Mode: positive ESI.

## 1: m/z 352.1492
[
70.065|60 C4H8N+
72.081|32 C4H10N+
84.081|100 C5H10N+
86.097|51 C5H12N+
116.071|21 C5H10NO2+
120.081|95 C8H10N+
130.086|22 C6H12NO2+
141.066|46 C6H9N2O2+
159.076|34 C6H11N2O3+
166.086|67 C9H12NO2+
187.071|32 C7H11N2O4+
271.060|38
333.005|22
352.148|26 C16H22N3O6+ precursor
]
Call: Likely formula C16H21N3O6 ([M+H]+, ion C16H22N3O6+). (p = 0.99). Retention time: 1.4 min.

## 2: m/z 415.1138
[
70.065|6 C4H8N+
72.081|3
84.081|4
86.097|6
110.071|3
114.066|4
116.070|4
129.102|2
156.077|2
162.055|90 C9H8NO2+
163.059|8
190.050|5 C10H8NO3+
208.061|100 C10H10NO4+
209.064|12
]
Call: Composition C20H19N2O8+; not identified further. (p = 0.98). Retention time: 1.5 min.

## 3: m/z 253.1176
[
70.065|22 C4H8N+
72.081|13 C4H10N+
84.081|34 C5H10N+
86.097|33 C5H12N+
104.107|35
120.081|20 C8H10N+
136.076|33 C8H10NO+
154.047|37
162.055|100 C9H8NO2+ loss of C3H9NO2
190.050|35 C10H8NO3+ loss of C2H9NO
208.061|67 C10H10NO4+ loss of C2H7N
208.096|23 C11H14NO3+ loss of CH3NO
236.056|16
253.117|80 C12H17N2O4+ precursor
]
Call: Composition C12H17N2O4+; not identified further. (p = 0.99). Retention time: 1.5 min.

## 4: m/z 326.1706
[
70.065|45 C4H8N+
72.081|23 C4H10N+
84.081|32 C5H10N+
86.096|25 C5H12N+
110.071|19 C5H8N3+
116.071|19 C5H10NO2+
136.076|14 C8H10NO+
183.149|21 C10H19N2O+
188.070|17
192.102|16 C11H14NO2+
255.133|16 C12H19N2O4+ loss of C3H5NO
280.165|100 C14H22N3O3+ loss of CH2O2
281.170|19
326.171|89 C15H24N3O5+ precursor
]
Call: Likely formula C15H23N3O5 ([M+H]+, ion C15H24N3O5+). (p = 0.71). Retention time: 1.6 min.

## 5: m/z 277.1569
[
70.065|54 C4H8N+
72.081|17 C4H10N+
84.045|7 C4H6NO+
84.081|17 C5H10N+
86.097|15 C5H12N+
110.071|7
116.071|6 C5H10NO2+
118.069|100 C5H12NS+
120.081|28 C8H10N+
188.071|9
216.159|14 C11H22NO3+ loss of CH3NS
231.113|13
259.108|7
277.157|30 C12H25N2O3S+ precursor
]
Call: Likely formula C12H24N2O3S ([M+H]+, ion C12H25N2O3S+). (p = 0.93). Retention time: 1.8 min.
Candidates for C12H24N2O3S [M+H]+, with the chance of each: CCC(C)C(NC(=O)C(CCSC)NC)C(=O)O (in silico), p=0.15; CNC(CCSC)C(=O)NC(CC(C)C)C(=O)O (in silico), p=0.04; something else, p=0.81

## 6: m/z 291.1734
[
70.065|100 C4H8N+
71.069|4
72.081|2
84.081|19 C5H10N+
86.097|4 C5H12N+
98.096|8 C6H12N+
112.087|55
113.090|3
132.084|47 C6H14NS+
133.088|3
274.201|4
291.174|9 C13H27N2O3S+ precursor
]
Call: Likely formula C13H26N2O3S ([M+H]+, ion C13H27N2O3S+). Likely class: Carboxylic acids and derivatives. (p = 0.96). Retention time: 1.8 min.

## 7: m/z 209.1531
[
67.055|22 C5H7+
81.070|96 C6H9+
93.070|59 C7H9+
95.086|100 C7H11+
107.086|29 C8H11+
109.101|62 C8H13+
121.101|15
149.133|65 C11H17+ loss of C2H4O2
162.055|15
163.148|22 C12H19+ loss of CH2O2
168.077|16
173.132|18 C13H17+ loss of 2 H2O
191.143|28 C13H19O+ loss of H2O
209.153|22 C13H21O2+ precursor
]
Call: The ion is best explained as C13H21O2+. Retention time: 1.9 min.

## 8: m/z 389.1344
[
70.065|7 C4H8N+
72.081|4 C4H10N+
84.081|9 C5H10N+
86.097|25 C5H12N+
116.071|5 C5H10NO2+
126.055|5 C6H8NO2+
164.034|44 C8H6NO3+
173.128|12
178.050|8 C9H8NO3+
189.123|8
201.124|7
206.044|4
224.056|100 C10H10NO5+
225.059|12
]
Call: Likely formula C19H20N2O7 ([M+H]+, ion C19H21N2O7+). (p = 0.92). Retention time: 2.1 min.

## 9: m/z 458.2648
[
72.081|92 C4H10N+
86.097|12 C5H12N+
107.049|11 C7H7O+
123.044|8 C7H7O2+
165.055|10 C9H9O3+
205.134|20 C12H17N2O+
206.118|100 C12H16NO2+
207.121|13
221.128|13 C12H17N2O2+
222.113|70 C12H16NO3+
223.116|9
236.128|8 C13H18NO3+
441.239|10 C25H33N2O5+ loss of NH3
458.265|95 C25H36N3O5+ precursor
]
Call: Likely formula C25H35N3O5 ([M+H]+, ion C25H36N3O5+). (p = 0.99). Retention time: 2.1 min.
Candidates for C25H35N3O5 [M+H]+, with the chance of each: NCCCCN(CCCNC(=O)CCc1ccc(O)cc1)C(=O)CCc1ccc(O)c(O)c1 (in silico), p=0.10; NCCCCN(CCCNC(=O)CCc1ccc(O)c(O)c1)C(=O)CCc1ccc(O)cc1 (in silico), p=0.06; something else, p=0.84

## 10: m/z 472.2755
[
69.034|19 C4H5O+
70.065|9
83.049|12 C5H7O+
86.097|15
87.044|46 C4H7O2+
89.060|100 C4H9O2+
99.044|40 C5H7O2+
111.044|34 C6H7O2+
125.060|13 C7H9O2+
131.070|9 C6H11O3+
133.086|52
155.070|26 C8H11O3+
455.249|37 C20H39O11+ loss of NH3
456.253|9
]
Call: Likely formula C20H38O11 ([M+NH4]+, ion C20H42NO11+). (p = 0.97). Retention time: 2.1 min.
Candidates for C20H38O11 [M+NH4]+, with the chance of each: OCCOCCOCCOCCOC1COC2C(OCCOCCOCCO)COC12 (in silico), p=0.12; OCCOCCOCCOCCOC=COC=COCCOCCOCCOCCO (in silico), p=0.03; something else, p=0.85

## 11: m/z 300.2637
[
70.065|8 C4H8N+
72.081|13 C4H10N+
84.081|10 C5H10N+
86.097|13 C5H12N+
116.071|4 C5H10NO2+
128.107|71 C7H14NO+
129.103|4 C6H13N2O+
142.123|73 C8H16NO+
143.126|5
149.060|13 C9H9O2+
156.139|6 C9H18NO+
173.096|6
283.108|4
300.264|100 C16H34N3O2+ precursor
]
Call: Formula only (level 4): C16H33N3O2, [M+H]+. Retention time: 2.1 min.

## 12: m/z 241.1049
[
81.070|42 C6H9+
95.086|100 C7H11+
107.086|33 C8H11+
109.101|32 C8H13+
117.070|11 C9H9+
121.101|11
123.117|32 C9H15+
163.148|31
177.091|9
187.148|9
205.159|18
223.170|92
224.173|17
241.105|17 C10H18NaO5+ precursor
]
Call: Composition C10H18NaO5+; not identified further. This ion alone may not settle the call. (p = 0.91). Retention time: 2.1 min.

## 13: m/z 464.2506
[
70.065|21 C4H8N+
72.081|16 C4H10N+
84.045|7 C4H6NO+
84.081|13 C5H10N+
86.097|100 C5H12N+
87.100|6
102.055|6 C4H8NO2+
116.071|13 C5H10NO2+
120.081|18 C8H10N+
129.102|6 C6H13N2O+
131.118|25 C6H15N2O+
166.086|12 C9H12NO2+
225.124|10 C11H17N2O3+
242.150|26 C11H20N3O3+
]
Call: Likely formula C22H33N5O6 ([M+H]+, ion C22H34N5O6+). (p = 0.97). Retention time: 2.2 min.
Candidates for C22H33N5O6 [M+H]+, with the chance of each: CC(C)CC(N)C(=O)NC(CCC(N)=O)C(=O)NCC(=O)NC(Cc1ccccc1)C(=O)O (in silico), p=0.13; CCC(C)C(N)C(=O)NC(CCC(N)=O)C(=O)NCC(=O)NC(Cc1ccccc1)C(=O)O (in silico), p=0.04; something else, p=0.83

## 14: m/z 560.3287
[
69.034|13 C4H5O+
73.029|5 C3H5O2+
83.049|9 C5H7O+
87.044|38 C4H7O2+
89.060|100 C4H9O2+
99.044|35 C5H7O2+
111.044|20 C6H7O2+
125.060|9 C7H9O2+
131.070|6 C6H11O3+
133.086|54
155.070|20 C8H11O3+
173.081|7 C8H13O4+
177.112|11 C8H17O4+
543.301|10 C24H47O13+ loss of NH3
]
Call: Likely formula C24H46O13 ([M+NH4]+, ion C24H50NO13+). (p = 0.98). Retention time: 2.3 min.

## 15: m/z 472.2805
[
72.081|100 C4H10N+
84.081|8 C5H10N+
86.097|12 C5H12N+
107.049|12 C7H7O+
137.060|22 C8H9O2+
205.134|17 C12H17N2O+
206.118|95 C12H16NO2+
207.121|13
235.144|16 C13H19N2O2+
236.128|93 C13H18NO3+
237.132|11
307.200|8
455.254|11 C26H35N2O5+ loss of NH3
472.281|99 C26H38N3O5+ precursor
]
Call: Likely formula C26H37N3O5 ([M+H]+, ion C26H38N3O5+). Likely class: Phenols. (p = 0.94). Retention time: 2.3 min.
Candidates for C26H37N3O5 [M+H]+, with the chance of each: COc1cc(CCC(=O)NCCCN(CCCCN)C(=O)CCc2ccc(O)cc2)ccc1O (in silico), p=0.12; COc1cc(CCC(=O)N(CCCCN)CCCNC(=O)CCc2ccc(O)cc2)ccc1O (in silico), p=0.05; something else, p=0.83

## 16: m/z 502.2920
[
70.065|11 C4H8N+
72.081|58 C4H10N+
84.081|10 C5H10N+
86.097|22 C5H12N+
89.060|9
137.060|24 C8H9O2+
179.070|8 C10H11O3+
235.144|16 C13H19N2O2+
236.128|100 C13H18NO3+
237.132|13
250.144|7 C14H20NO3+
257.090|12 C11H15NO6+•
306.216|8 C17H28N3O2+
502.292|52 C27H40N3O6+ precursor
]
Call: Likely formula C27H39N3O6 ([M+H]+, ion C27H40N3O6+). (p = 0.96). Retention time: 2.4 min.
Candidates for C27H39N3O6 [M+H]+, with the chance of each: COc1cc(CCC(=O)NCCCCNCCCNC(=O)CCc2ccc(O)c(OC)c2)ccc1O (in silico), p=0.07; COc1cc(CCC(=O)NCCCN(CCCCN)C(=O)CCc2ccc(O)c(OC)c2)ccc1O (in silico), p=0.03; something else, p=0.90

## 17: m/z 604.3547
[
69.034|13 C4H5O+
73.029|6 C3H5O2+
83.049|7 C5H7O+
87.044|35 C4H7O2+
89.060|100 C4H9O2+
99.044|31 C5H7O2+
111.044|18 C6H7O2+
125.060|8 C7H9O2+
131.070|7 C6H11O3+
133.086|54
155.070|19 C8H11O3+
173.081|7 C8H13O4+
177.112|12 C8H17O4+
587.328|6 C26H51O14+ loss of NH3
]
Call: Likely formula C26H50O14 ([M+NH4]+, ion C26H54NO14+). (p = 0.96). Retention time: 2.4 min.

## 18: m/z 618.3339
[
69.034|14 C4H5O+
83.049|9 C5H7O+
87.044|48 C4H7O2+
89.060|91 C4H9O2+
99.044|31 C5H7O2+
103.039|100 C4H7O3+
103.075|8 C5H11O2+
111.044|19 C6H7O2+
125.060|9 C7H9O2+
131.070|11 C6H11O3+
133.086|57
147.065|11 C6H11O4+
155.070|22 C8H11O3+
177.112|12 C8H17O4+
]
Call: Likely formula C26H48O15 ([M+NH4]+, ion C26H52NO15+). (p = 0.93). Retention time: 2.5 min.

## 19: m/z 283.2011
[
70.065|8 C4H8N+
82.065|80 C5H8N+
84.081|100 C5H10N+
98.060|9 C5H8NO+
130.086|24 C6H12NO2+
154.123|8 C9H16NO+
156.138|8 C9H18NO+
195.101|7 C11H15O3+ loss of C4H12N2
202.158|8 C14H20N+ loss of CH7NO3
219.186|26 C14H23N2+ loss of CH2O2 + H2O
237.196|56 C14H25N2O+ loss of CH2O2
238.201|8
264.091|16
283.201|60 C15H27N2O3+ precursor
]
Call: Composition C15H27N2O3+; not identified further. Likely class: Carboxylic acids and derivatives. (p = 0.99). Retention time: 2.5 min.

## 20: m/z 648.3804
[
69.034|12 C4H5O+
73.029|5 C3H5O2+
83.049|7 C5H7O+
87.044|34 C4H7O2+
89.060|100 C4H9O2+
99.044|29 C5H7O2+
111.044|15 C6H7O2+
125.060|7 C7H9O2+
131.070|6 C6H11O3+
133.086|54
137.060|4 C8H9O2+
155.070|16 C8H11O3+
173.081|6 C8H13O4+
177.112|11 C8H17O4+
]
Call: Likely formula C28H54O15 ([M+NH4]+, ion C28H58NO15+). (p = 0.96). Retention time: 2.5 min.
Candidates for C28H54O15 [M+NH4]+, with the chance of each: OCCOCCOCCOCCOCCOCCOC1COC2C(OCCOCCOCCOCCOCCO)COC12 (in silico), p=0.14; something else, p=0.86

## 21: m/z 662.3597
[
59.050|8 C3H7O+
69.034|13 C4H5O+
83.049|9 C5H7O+
87.044|50 C4H7O2+
89.060|91 C4H9O2+
99.044|29 C5H7O2+
103.039|100 C4H7O3+
111.044|18 C6H7O2+
125.060|8 C7H9O2+
131.070|10 C6H11O3+
133.086|58
147.065|11 C6H11O4+
155.070|20 C8H11O3+
177.112|13 C8H17O4+
]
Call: Likely formula C28H52O16 ([M+NH4]+, ion C28H56NO16+). (p = 0.95). Retention time: 2.5 min.

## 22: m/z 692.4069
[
69.034|13 C4H5O+
73.029|5 C3H5O2+
83.049|7 C5H7O+
87.044|33 C4H7O2+
89.060|100 C4H9O2+
99.044|29 C5H7O2+
111.044|14 C6H7O2+
125.060|7 C7H9O2+
131.070|6 C6H11O3+
133.086|56
137.060|4
155.070|17 C8H11O3+
173.081|6 C8H13O4+
177.112|13 C8H17O4+
]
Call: Likely formula C30H58O16 ([M+NH4]+, ion C30H62NO16+). (p = 0.98). Retention time: 2.6 min.

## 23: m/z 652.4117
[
87.044|14 C4H7O2+
89.060|100 C4H9O2+
90.063|4
131.070|4 C6H11O3+
133.086|58
134.089|4
175.097|2 C8H15O4+
177.112|16 C8H17O4+
221.139|2 C10H21O5+
]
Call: C28H58O15, [M+NH4]+: HO-PEG14-OH or an isomer (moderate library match). OCCOCCOCCOCCOCCOCCOCCOCCOCCOCCOCCOCCOCCOCCO. Retention time: 2.6 min.

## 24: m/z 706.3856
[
59.050|7 C3H7O+
69.034|12 C4H5O+
83.049|8 C5H7O+
87.044|46 C4H7O2+
89.060|91 C4H9O2+
99.044|26 C5H7O2+
103.039|100 C4H7O3+
111.044|16 C6H7O2+
125.060|8 C7H9O2+
131.070|10 C6H11O3+
133.086|53
147.065|9 C6H11O4+
155.070|19 C8H11O3+
177.112|12 C8H17O4+
]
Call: Likely formula C30H56O17 ([M+NH4]+, ion C30H60NO17+). (p = 0.92). Retention time: 2.6 min.

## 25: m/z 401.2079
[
70.065|19 C4H8N+
72.081|93 C4H10N+
89.060|16
120.081|20 C8H10N+
123.044|24 C7H7O2+
130.050|18 C5H8NO3+
149.060|26 C9H9O2+
165.055|18 C9H9O3+
207.113|35 C11H15N2O2+
220.134|100 C13H18NO2+
236.128|80 C13H18NO3+
237.160|75 C13H21N2O2+
253.155|60 C13H21N2O3+
401.209|54 C22H29N2O5+ precursor
]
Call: Likely formula C22H28N2O5 ([M+H]+, ion C22H29N2O5+). (p = 0.94). Retention time: 2.6 min.
Candidates for C22H28N2O5 [M+H]+, with the chance of each: O=C(CCc1ccc(O)cc1)NCCCCNC(=O)CCc1ccc(O)c(O)c1 (in silico), p=0.21; something else, p=0.79

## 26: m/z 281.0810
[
107.049|100 C7H7O+
133.065|33 C9H9O+
144.057|16 C10H8O+•
145.065|18 C10H9O+
161.060|25 C10H9O2+
187.075|30
191.085|17 C15H11+ loss of C2H2O4
209.096|13 C15H13O+ loss of C2O3
219.081|66 C16H11O+ loss of CH2O3
237.091|85 C16H13O2+ loss of CO2
238.094|17
263.070|72 C17H11O3+ loss of H2O
263.106|26
264.073|14
]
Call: Composition C17H13O4+; not identified further. (p = 1.00). Retention time: 2.7 min.

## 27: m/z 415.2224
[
70.065|29 C4H8N+
72.081|93 C4H10N+
84.081|13 C5H10N+
86.097|16 C5H12N+
103.039|59 C4H7O3+
137.060|39 C8H9O2+
147.065|20 C6H11O4+
149.060|27 C9H9O2+
179.070|15 C10H11O3+
220.133|100 C13H18NO2+
237.160|75 C13H21N2O2+
250.144|72 C14H20NO3+
267.170|49 C14H23N2O3+
415.221|39 C23H31N2O5+ precursor
]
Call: Likely formula C23H30N2O5 ([M+H]+, ion C23H31N2O5+). Likely class: Phenols. (p = 0.95). Retention time: 2.9 min.
Candidates for C23H30N2O5 [M+H]+, with the chance of each: COc1cc(CCC(=O)NCCCCNC(=O)CCc2ccc(O)cc2)ccc1O (in silico), p=0.21; something else, p=0.79

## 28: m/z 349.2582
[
67.055|35 C5H7+
71.049|22 C4H7O+
81.070|58 C6H9+
93.070|43 C7H9+
95.086|65 C7H11+
107.086|38 C8H11+
109.101|32 C8H13+
121.101|72
135.117|63 C10H15+
147.117|21 C11H15+
149.133|26 C11H17+
259.206|26
277.216|100
295.226|38 C18H31O3+ loss of 3 H2O
]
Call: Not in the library, but it fragments like FA 18:1;O2 offset by +34.0055 = +H2O2. So [M+H]+ of C18H36O6. The scaffold is a hypothesis. Retention time: 3.0 min.

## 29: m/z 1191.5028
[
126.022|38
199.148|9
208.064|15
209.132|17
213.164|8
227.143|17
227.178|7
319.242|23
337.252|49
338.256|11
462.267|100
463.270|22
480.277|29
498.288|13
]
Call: No confident match or formula. Retention time: 3.1 min.

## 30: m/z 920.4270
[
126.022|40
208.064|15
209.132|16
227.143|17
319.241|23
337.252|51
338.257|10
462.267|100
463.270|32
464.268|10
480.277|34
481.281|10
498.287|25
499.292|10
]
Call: No annotation. Retention time: 3.1 min.

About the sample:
Sample origin: Mus musculus
Mass spectrometer: Q Exactive
Study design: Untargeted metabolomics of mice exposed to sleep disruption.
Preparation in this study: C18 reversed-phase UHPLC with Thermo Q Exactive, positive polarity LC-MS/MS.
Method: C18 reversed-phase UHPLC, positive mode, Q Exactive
Strain: C57BL/6N
Treatment: sleep disruption (group not specified)
Project: ONR MouseStudy
Tags: Sleep disruption
